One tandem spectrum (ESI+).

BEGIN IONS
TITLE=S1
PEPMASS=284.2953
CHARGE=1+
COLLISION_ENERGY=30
51.8999 3
55.0541 4 C4H7+
57.0701 12 C4H9+
69.0700 8 C5H9+
71.0854 5 C5H11+
83.0859 5 C6H11+
84.0814 5 C5H10N+
85.1013 7 C6H13+
88.0759 5 C4H10NO+
266.2839 4 C18H36N+
273.2713 3
280.7665 3
282.7094 4
284.2953 100 C18H38NO+ precursor
END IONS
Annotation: Likely formula C18H37NO ([M+H]+, ion C18H38NO+). Confidence 0.75. Retention time: 379 s.
Possible structures for C18H37NO [M+H]+ (probability): N-octadecylidenehydroxylamine, CCCCCCCCCCCCCCCCCC=NO (9%) | 1-aminooctadec-1-en-2-ol, CCCCCCCCCCCCCCCCC(O)=CN (4%) | not listed (87%)

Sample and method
Sample origin: Staphylococcus xylosus
Mass spectrometer: Thermo Orbitrap Exploris 120
Method: positive ion mode
Material: sterilized milk culture
Strain: isolate E63
Treatment: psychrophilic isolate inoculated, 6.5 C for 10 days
Group: psychrophile
Sample: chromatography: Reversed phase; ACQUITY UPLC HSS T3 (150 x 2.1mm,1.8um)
Dataset: Community structure and metabolite profiles of psychrophiles and thermophiles in bovine raw milk from arid inland areas
Accession: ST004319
